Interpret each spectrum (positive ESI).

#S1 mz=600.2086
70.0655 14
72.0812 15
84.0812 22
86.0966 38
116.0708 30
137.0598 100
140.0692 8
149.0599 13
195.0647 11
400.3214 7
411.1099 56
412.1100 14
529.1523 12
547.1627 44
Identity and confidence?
The ion is C30H34NO12+. tR 3.3 min.
Peak formulas, by exact mass: 547.1627 = C30H27O10+ (2 H2O + NH3 lost) | 529.1523 = C30H25O9+ (H9NO3 lost) | 411.1099 = C22H19O8+ | 195.0647 = C10H11O4+ | 149.0599 = C9H9O2+ | 137.0598 = C8H9O2+

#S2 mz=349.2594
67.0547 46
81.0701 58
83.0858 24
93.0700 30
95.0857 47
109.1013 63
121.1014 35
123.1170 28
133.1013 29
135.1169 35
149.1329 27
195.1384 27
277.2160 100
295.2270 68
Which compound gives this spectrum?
Ion C18H37O6+, likely [M+H]+ of C18H36O6; structure open. tR 3.4 min.
Structure candidates for C18H36O6 [M+H]+, most likely first: 9,10,12,13-Tetrahydroxyoctadecanoic acid, CCCCCC(O)C(O)CC(O)C(O)CCCCCCCC(=O)O 0.23 | Tetrasclerol E, CCCC(O)C(O)CCC(O)C(O)CCCCCCCCC(=O)O 0.04 | not listed 0.73
Peak formulas, by exact mass: 295.2270 = C18H31O3+ (3 H2O lost) | 277.2160 = C18H29O2+ (H8O4 lost) | 149.1329 = C11H17+ | 135.1169 = C10H15+ | 133.1013 = C10H13+ | 123.1170 = C9H15+ | 109.1013 = C8H13+ | 95.0857 = C7H11+ | 93.0700 = C7H9+ | 83.0858 = C6H11+ | 81.0701 = C6H9+ | 67.0547 = C5H7+

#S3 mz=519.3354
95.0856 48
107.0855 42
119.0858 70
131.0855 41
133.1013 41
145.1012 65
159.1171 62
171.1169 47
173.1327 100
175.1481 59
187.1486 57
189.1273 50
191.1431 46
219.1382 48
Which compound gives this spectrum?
Ion C30H47O7+, likely [M+H]+ of C30H46O7; structure open. tR 3.5 min.
Peak formulas, by exact mass: 219.1382 = C14H19O2+ | 191.1431 = C13H19O+ | 189.1273 = C13H17O+ | 187.1486 = C14H19+ | 175.1481 = C13H19+ | 173.1327 = C13H17+ | 171.1169 = C13H15+ | 159.1171 = C12H15+ | 145.1012 = C11H13+ | 133.1013 = C10H13+ | 131.0855 = C10H11+ | 119.0858 = C9H11+ | 107.0855 = C8H11+ | 95.0856 = C7H11+

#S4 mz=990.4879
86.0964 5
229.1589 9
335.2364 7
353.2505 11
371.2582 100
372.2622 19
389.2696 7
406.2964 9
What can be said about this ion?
The ion is C48H80NO16S2+. Likely class: Steroids and steroid derivatives. This ion alone may not settle the call. tR 3.6 min.
Peak formulas, by exact mass: 406.2964 = C24H40NO4+ | 389.2696 = C24H37O4+ | 371.2582 = C24H35O3+ | 353.2505 = C21H37O2S+ | 335.2364 = C24H31O+ | 229.1589 = C16H21O+ | 86.0964 = C5H12N+

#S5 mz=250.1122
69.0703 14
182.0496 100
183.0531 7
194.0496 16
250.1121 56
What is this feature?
The ion is C11H16N5S+. tR 3.6 min.
Peak formulas, by exact mass: 250.1121 = C11H16N5S+ (precursor) | 194.0496 = C7H8N5S+ (C4H8 lost) | 182.0496 = C6H8N5S+ (C5H8 lost) | 69.0703 = C5H9+

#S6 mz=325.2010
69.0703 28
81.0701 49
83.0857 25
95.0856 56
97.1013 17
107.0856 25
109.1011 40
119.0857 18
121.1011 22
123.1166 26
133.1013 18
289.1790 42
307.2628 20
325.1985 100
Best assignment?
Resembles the [M+H-H2O]+ spectrum of FA 18:2;O3 (m/z 311.2217); the precursor differs by +O -H2. Ion formula C18H29O5+. The scaffold is a hypothesis. tR 3.6 min.
Peak formulas, by exact mass: 325.1985 = C18H29O5+ (precursor) | 289.1790 = C18H25O3+ (2 H2O lost) | 133.1013 = C10H13+ | 123.1166 = C9H15+ | 119.0857 = C9H11+ | 109.1011 = C8H13+ | 107.0856 = C8H11+ | 97.1013 = C7H13+ | 95.0856 = C7H11+ | 83.0857 = C6H11+ | 81.0701 = C6H9+ | 69.0703 = C5H9+

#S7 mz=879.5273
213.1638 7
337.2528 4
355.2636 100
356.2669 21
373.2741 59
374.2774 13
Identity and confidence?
Not annotated. tR 3.7 min.

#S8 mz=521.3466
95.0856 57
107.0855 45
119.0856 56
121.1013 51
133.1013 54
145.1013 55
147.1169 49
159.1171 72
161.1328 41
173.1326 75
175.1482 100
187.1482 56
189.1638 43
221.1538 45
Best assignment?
Ion C30H49O7+, likely [M+H]+ of C30H48O7; structure open. tR 3.7 min.
Peak formulas, by exact mass: 221.1538 = C14H21O2+ | 189.1638 = C14H21+ | 187.1482 = C14H19+ | 175.1482 = C13H19+ | 173.1326 = C13H17+ | 161.1328 = C12H17+ | 159.1171 = C12H15+ | 147.1169 = C11H15+ | 145.1013 = C11H13+ | 133.1013 = C10H13+ | 119.0856 = C9H11+ | 107.0855 = C8H11+ | 95.0856 = C7H11+

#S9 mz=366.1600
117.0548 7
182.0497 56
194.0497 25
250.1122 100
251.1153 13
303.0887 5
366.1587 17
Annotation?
Ion C16H24N5O3S+, likely [M+H]+ of C16H23N5O3S; structure open. Likely class: Purine nucleosides. tR 3.9 min.
Structure candidates for C16H23N5O3S [M+H]+, most likely first: CSc1nc(NCC=C(C)C)c2ncn(C3CC(O)C(CO)O3)c2n1 (in silico) 0.19 | not listed 0.81
Peak formulas, by exact mass: 366.1587 = C16H24N5O3S+ (precursor) | 250.1122 = C11H16N5S+ | 194.0497 = C7H8N5S+ | 182.0497 = C6H8N5S+ | 117.0548 = C5H9O3+

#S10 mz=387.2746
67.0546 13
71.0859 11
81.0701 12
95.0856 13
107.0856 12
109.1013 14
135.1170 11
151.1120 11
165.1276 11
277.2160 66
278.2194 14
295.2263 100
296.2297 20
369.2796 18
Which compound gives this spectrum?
Ion C21H39O6+, likely [M+H]+ of C21H38O6; structure open. tR 4.0 min.
Peak formulas, by exact mass: 295.2263 = C18H31O3+ (C3H8O3 lost) | 277.2160 = C18H29O2+ | 165.1276 = C11H17O+ | 151.1120 = C10H15O+ | 135.1170 = C10H15+ | 109.1013 = C8H13+ | 107.0856 = C8H11+ | 95.0856 = C7H11+ | 81.0701 = C6H9+ | 71.0859 = C5H11+ | 67.0546 = C5H7+

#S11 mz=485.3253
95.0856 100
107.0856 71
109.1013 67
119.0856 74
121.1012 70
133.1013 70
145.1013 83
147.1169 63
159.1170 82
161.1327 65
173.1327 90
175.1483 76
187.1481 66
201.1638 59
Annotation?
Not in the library, but it fragments like 3-O-Acetyl-16alpha-hydroxytrametenolic acid (CC(=O)OC1CCC2(C)C3=C(CCC2C1(C)C)C1(C)CC(O)C(C(CCC=C(C)C)C(=O)O)C1(C)CC3) offset by -30.0470 = -C2H6. Likely C30H44O5, observed as [M+H]+. Treat the relationship as a lead only. tR 4.0 min.
Peak formulas, by exact mass: 201.1638 = C15H21+ | 187.1481 = C14H19+ | 175.1483 = C13H19+ | 173.1327 = C13H17+ | 161.1327 = C12H17+ | 159.1170 = C12H15+ | 147.1169 = C11H15+ | 145.1013 = C11H13+ | 133.1013 = C10H13+ | 119.0856 = C9H11+ | 109.1013 = C8H13+ | 107.0856 = C8H11+ | 95.0856 = C7H11+

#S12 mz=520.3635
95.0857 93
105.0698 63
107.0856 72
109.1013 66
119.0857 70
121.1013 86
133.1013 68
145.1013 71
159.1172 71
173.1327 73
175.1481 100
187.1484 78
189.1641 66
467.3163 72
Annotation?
Ion C30H50NO6+, likely [M+NH4]+ of C30H46O6; structure open. Likely class: Prenol lipids. tR 4.0 min.
Structure candidates for C30H46O6 [M+NH4]+, most likely first: ilexgeninA, CC1CCC2(C(=O)O)CCC3(C)C(=CCC4C5(C)CCC(O)C(C)(C(=O)O)C5CCC43C)C2C1(C)O 0.11 | 1-Hydroxy-2-oxopomolic acid, CC1CCC2(C(=O)O)CCC3(C)C(=CCC4C5(C)C(O)C(=O)C(O)C(C)(C)C5CCC43C)C2C1(C)O 0.07 | not listed 0.82
Peak formulas, by exact mass: 467.3163 = C30H43O4+ (2 H2O + NH3 lost) | 189.1641 = C14H21+ | 187.1484 = C14H19+ | 175.1481 = C13H19+ | 173.1327 = C13H17+ | 159.1172 = C12H15+ | 145.1013 = C11H13+ | 133.1013 = C10H13+ | 119.0857 = C9H11+ | 109.1013 = C8H13+ | 107.0856 = C8H11+ | 105.0698 = C8H9+ | 95.0857 = C7H11+

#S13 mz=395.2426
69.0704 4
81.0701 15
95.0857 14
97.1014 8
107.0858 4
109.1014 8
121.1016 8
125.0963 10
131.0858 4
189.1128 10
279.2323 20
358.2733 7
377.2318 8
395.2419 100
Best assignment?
Precursor ion composition C22H35O6+; no structure assigned. tR 4.0 min.
Peak formulas, by exact mass: 395.2419 = C22H35O6+ (precursor) | 377.2318 = C22H33O5+ (H2O lost) | 279.2323 = C18H31O2+ | 189.1128 = C9H17O4+ | 131.0858 = C10H11+ | 125.0963 = C8H13O+ | 109.1014 = C8H13+ | 107.0858 = C8H11+ | 97.1014 = C7H13+ | 95.0857 = C7H11+ | 81.0701 = C6H9+ | 69.0704 = C5H9+

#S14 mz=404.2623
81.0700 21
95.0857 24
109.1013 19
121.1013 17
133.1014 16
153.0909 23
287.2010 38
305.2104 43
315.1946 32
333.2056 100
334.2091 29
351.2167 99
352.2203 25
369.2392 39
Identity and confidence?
Ion C20H38NO7+, likely [M+NH4]+ of C20H34O7; structure open. tR 4.1 min.
Peak formulas, by exact mass: 351.2167 = C20H31O5+ (2 H2O + NH3 lost) | 333.2056 = C20H29O4+ (H9NO3 lost) | 315.1946 = C20H27O3+ (H11NO4 lost) | 305.2104 = C19H29O3+ (CH9NO4 lost) | 287.2010 = C19H27O2+ | 153.0909 = C9H13O2+ | 133.1014 = C10H13+ | 109.1013 = C8H13+ | 95.0857 = C7H11+ | 81.0700 = C6H9+

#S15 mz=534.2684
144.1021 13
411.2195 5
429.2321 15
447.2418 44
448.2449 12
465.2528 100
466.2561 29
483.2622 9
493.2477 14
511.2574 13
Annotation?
Unknown. tR 4.1 min.

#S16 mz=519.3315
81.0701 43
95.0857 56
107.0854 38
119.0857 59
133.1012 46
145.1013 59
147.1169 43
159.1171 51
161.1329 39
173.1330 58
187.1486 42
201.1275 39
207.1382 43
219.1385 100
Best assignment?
Ion C30H47O7+, likely [M+H]+ of C30H46O7; structure open. tR 4.1 min.
Peak formulas, by exact mass: 219.1385 = C14H19O2+ | 207.1382 = C13H19O2+ | 201.1275 = C14H17O+ | 187.1486 = C14H19+ | 173.1330 = C13H17+ | 161.1329 = C12H17+ | 159.1171 = C12H15+ | 147.1169 = C11H15+ | 145.1013 = C11H13+ | 133.1012 = C10H13+ | 119.0857 = C9H11+ | 107.0854 = C8H11+ | 95.0857 = C7H11+ | 81.0701 = C6H9+

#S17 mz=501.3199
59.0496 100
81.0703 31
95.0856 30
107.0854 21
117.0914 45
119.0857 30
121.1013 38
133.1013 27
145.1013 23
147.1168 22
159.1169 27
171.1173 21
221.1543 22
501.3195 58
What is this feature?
The ion is C30H45O6+. tR 4.1 min.
Peak formulas, by exact mass: 501.3195 = C30H45O6+ (precursor) | 221.1543 = C14H21O2+ | 171.1173 = C13H15+ | 159.1169 = C12H15+ | 147.1168 = C11H15+ | 145.1013 = C11H13+ | 133.1013 = C10H13+ | 119.0857 = C9H11+ | 117.0914 = C6H13O2+ | 107.0854 = C8H11+ | 95.0856 = C7H11+ | 81.0703 = C6H9+ | 59.0496 = C3H7O+

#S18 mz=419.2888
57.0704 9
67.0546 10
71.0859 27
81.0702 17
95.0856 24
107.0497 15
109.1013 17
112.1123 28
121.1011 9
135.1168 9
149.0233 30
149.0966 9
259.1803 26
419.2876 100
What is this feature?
The ion is C22H40N2NaO4+. This ion alone may not settle the call. tR 4.1 min.
Peak formulas, by exact mass: 419.2876 = C22H40N2NaO4+ (precursor) | 149.0966 = C10H13O+ | 149.0233 = C8H5O3+ | 135.1168 = C10H15+ | 112.1123 = C7H14N+ | 109.1013 = C8H13+ | 107.0497 = C7H7O+ | 95.0856 = C7H11+ | 81.0702 = C6H9+ | 71.0859 = C5H11+ | 67.0546 = C5H7+ | 57.0704 = C4H9+

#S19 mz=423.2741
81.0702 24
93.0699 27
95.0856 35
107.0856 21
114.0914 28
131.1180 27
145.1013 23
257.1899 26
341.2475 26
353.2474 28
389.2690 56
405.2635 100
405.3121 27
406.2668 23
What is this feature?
Ion C24H39O6+, likely [M+H]+ of C24H38O6; structure open. tR 4.3 min.
Peak formulas, by exact mass: 405.2635 = C24H37O5+ (H2O lost) | 341.2475 = C23H33O2+ (CH6O4 lost) | 257.1899 = C18H25O+ | 145.1013 = C11H13+ | 107.0856 = C8H11+ | 95.0856 = C7H11+ | 93.0699 = C7H9+ | 81.0702 = C6H9+

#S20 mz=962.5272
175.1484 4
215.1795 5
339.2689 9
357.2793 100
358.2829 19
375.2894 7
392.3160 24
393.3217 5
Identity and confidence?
Not annotated. tR 4.3 min.

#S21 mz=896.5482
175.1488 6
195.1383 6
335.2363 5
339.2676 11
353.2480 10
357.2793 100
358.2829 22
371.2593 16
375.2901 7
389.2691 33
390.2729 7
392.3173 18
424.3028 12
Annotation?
No annotation. tR 4.3 min.

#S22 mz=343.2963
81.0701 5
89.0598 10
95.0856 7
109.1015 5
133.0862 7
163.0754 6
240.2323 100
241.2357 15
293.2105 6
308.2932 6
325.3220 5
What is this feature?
The ion is C19H39N2O3+. Likely class: Carboxylic acids and derivatives. tR 4.3 min.
Peak formulas, by exact mass: 240.2323 = C15H30NO+ | 163.0754 = C10H11O2+ | 109.1015 = C8H13+ | 95.0856 = C7H11+ | 81.0701 = C6H9+

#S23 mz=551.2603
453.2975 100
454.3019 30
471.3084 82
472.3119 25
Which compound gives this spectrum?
Unknown. tR 4.3 min.

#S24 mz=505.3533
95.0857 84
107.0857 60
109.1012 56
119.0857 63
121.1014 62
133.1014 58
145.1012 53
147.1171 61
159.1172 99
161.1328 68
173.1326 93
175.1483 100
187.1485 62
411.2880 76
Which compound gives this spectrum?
Ion C30H49O6+, likely [M+H]+ of C30H48O6; structure open. Likely class: Prenol lipids. tR 4.3 min.
Structure candidates for C30H48O6 [M+H]+, most likely first: Myrianthic acid, CC1CCC2(C(=O)O)CCC3(C)C(=CCC4C5(C)CC(O)C(O)C(C)(CO)C5CCC43C)C2C1(C)O 0.12 | 1,2,3,19-Tetrahydroxyurs-12-en-28-oic acid, CC1CCC2(C(=O)O)CCC3(C)C(=CCC4C5(C)C(O)C(O)C(O)C(C)(C)C5CCC43C)C2C1(C)O 0.03 | not listed 0.85
Peak formulas, by exact mass: 411.2880 = C27H39O3+ (C3H10O3 lost) | 187.1485 = C14H19+ | 175.1483 = C13H19+ | 173.1326 = C13H17+ | 161.1328 = C12H17+ | 159.1172 = C12H15+ | 147.1171 = C11H15+ | 145.1012 = C11H13+ | 133.1014 = C10H13+ | 119.0857 = C9H11+ | 109.1012 = C8H13+ | 107.0857 = C8H11+ | 95.0857 = C7H11+

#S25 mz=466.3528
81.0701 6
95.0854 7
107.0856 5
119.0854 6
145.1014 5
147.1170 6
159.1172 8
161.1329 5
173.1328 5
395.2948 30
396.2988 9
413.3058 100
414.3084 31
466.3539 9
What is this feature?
Ion C27H48NO5+, likely [M+NH4]+ of C27H44O5; structure open. tR 4.4 min.
Structure candidates for C27H44O5 [M+NH4]+, most likely first: CC(=CCCC(C)C1CCC2C3C(O)CC4CC(O)CCC4(C)C3CC(O)C12C)C(=O)O 0.21 | C=CCC1C(O)C2C(CC(O)C3(C)C(C(C)CCC(=O)O)CCC23)C2(C)CCC(O)CC12 0.07 | not listed 0.72
Peak formulas, by exact mass: 466.3539 = C27H48NO5+ (precursor) | 413.3058 = C27H41O3+ (2 H2O + NH3 lost) | 395.2948 = C27H39O2+ (H9NO3 lost) | 173.1328 = C13H17+ | 161.1329 = C12H17+ | 159.1172 = C12H15+ | 147.1170 = C11H15+ | 145.1014 = C11H13+ | 119.0854 = C9H11+ | 107.0856 = C8H11+ | 95.0854 = C7H11+ | 81.0701 = C6H9+

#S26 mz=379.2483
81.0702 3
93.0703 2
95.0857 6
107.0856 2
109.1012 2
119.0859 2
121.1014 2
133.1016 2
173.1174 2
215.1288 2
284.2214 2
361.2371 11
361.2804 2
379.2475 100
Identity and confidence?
Ion formula probably C22H35O5+. tR 4.4 min.
Peak formulas, by exact mass: 379.2475 = C22H35O5+ (precursor) | 361.2371 = C22H33O4+ (H2O lost) | 215.1288 = C11H19O4+ | 173.1174 = C9H17O3+ | 133.1016 = C10H13+ | 119.0859 = C9H11+ | 109.1012 = C8H13+ | 107.0856 = C8H11+ | 95.0857 = C7H11+ | 93.0703 = C7H9+ | 81.0702 = C6H9+

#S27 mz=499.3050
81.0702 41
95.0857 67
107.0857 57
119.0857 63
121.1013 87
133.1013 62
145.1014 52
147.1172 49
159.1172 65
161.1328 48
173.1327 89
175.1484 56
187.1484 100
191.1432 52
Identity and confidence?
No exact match. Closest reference: ilexgeninA, CC1CCC2(C(=O)O)CCC3(C)C(=CCC4C5(C)CCC(O)C(C)(C(=O)O)C5CCC43C)C2C1(C)O ([M+H]+ 503.3367), shifted by -4.0313 (-H4). Formula C30H42O6, [M+H]+. Treat the relationship as a lead only. tR 4.4 min.
Peak formulas, by exact mass: 187.1484 = C14H19+ | 175.1484 = C13H19+ | 173.1327 = C13H17+ | 161.1328 = C12H17+ | 159.1172 = C12H15+ | 147.1172 = C11H15+ | 145.1014 = C11H13+ | 133.1013 = C10H13+ | 119.0857 = C9H11+ | 107.0857 = C8H11+ | 95.0857 = C7H11+ | 81.0702 = C6H9+

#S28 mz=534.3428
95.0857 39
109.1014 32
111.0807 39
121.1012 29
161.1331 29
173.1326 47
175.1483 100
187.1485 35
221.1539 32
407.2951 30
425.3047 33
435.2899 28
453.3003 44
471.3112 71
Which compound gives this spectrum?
Ion formula probably C30H48NO7+. tR 4.4 min.
Peak formulas, by exact mass: 471.3112 = C29H43O5+ (CH5NO2 lost) | 453.3003 = C29H41O4+ (CH7NO3 lost) | 435.2899 = C29H39O3+ (CH9NO4 lost) | 425.3047 = C28H41O3+ | 407.2951 = C28H39O2+ | 221.1539 = C14H21O2+ | 187.1485 = C14H19+ | 175.1483 = C13H19+ | 173.1326 = C13H17+ | 161.1331 = C12H17+ | 111.0807 = C7H11O+ | 109.1014 = C8H13+ | 95.0857 = C7H11+

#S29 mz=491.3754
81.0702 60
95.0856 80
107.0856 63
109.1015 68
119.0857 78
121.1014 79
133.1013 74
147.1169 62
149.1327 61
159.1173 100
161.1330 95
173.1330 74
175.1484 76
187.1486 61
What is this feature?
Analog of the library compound (CC(C(O)C=CC(C)(C)O)C1CCC2(C)C3C(=O)C=C4C(CCC(O)C4(C)C)C3(C)CCC12C); mass difference +18.0106, +H2O. That gives C30H51O5+. Suggests water added: a hydrated form, or a less dehydrated ion of the same compound. The link is tentative. tR 4.4 min.
Peak formulas, by exact mass: 187.1486 = C14H19+ | 175.1484 = C13H19+ | 173.1330 = C13H17+ | 161.1330 = C12H17+ | 159.1173 = C12H15+ | 149.1327 = C11H17+ | 147.1169 = C11H15+ | 133.1013 = C10H13+ | 119.0857 = C9H11+ | 109.1015 = C8H13+ | 107.0856 = C8H11+ | 95.0856 = C7H11+ | 81.0702 = C6H9+

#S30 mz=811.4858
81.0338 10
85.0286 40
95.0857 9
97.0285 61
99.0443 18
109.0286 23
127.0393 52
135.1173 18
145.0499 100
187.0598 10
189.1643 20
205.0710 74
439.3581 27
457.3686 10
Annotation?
Ion C43H71O14+, likely [M+H]+ of C43H70O14; structure open. tR 4.4 min.
Peak formulas, by exact mass: 457.3686 = C30H49O3+ | 439.3581 = C30H47O2+ | 205.0710 = C8H13O6+ | 189.1643 = C14H21+ | 187.0598 = C8H11O5+ | 145.0499 = C6H9O4+ | 135.1173 = C10H15+ | 127.0393 = C6H7O3+ | 109.0286 = C6H5O2+ | 99.0443 = C5H7O2+ | 97.0285 = C5H5O2+ | 95.0857 = C7H11+ | 85.0286 = C4H5O2+ | 81.0338 = C5H5O+

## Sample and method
Species: Mus musculus
MS platform: Q Exactive
Strain: C57BL/6N
Method: C18 UHPLC, Q Exactive, positive mode
Material: feces
Study: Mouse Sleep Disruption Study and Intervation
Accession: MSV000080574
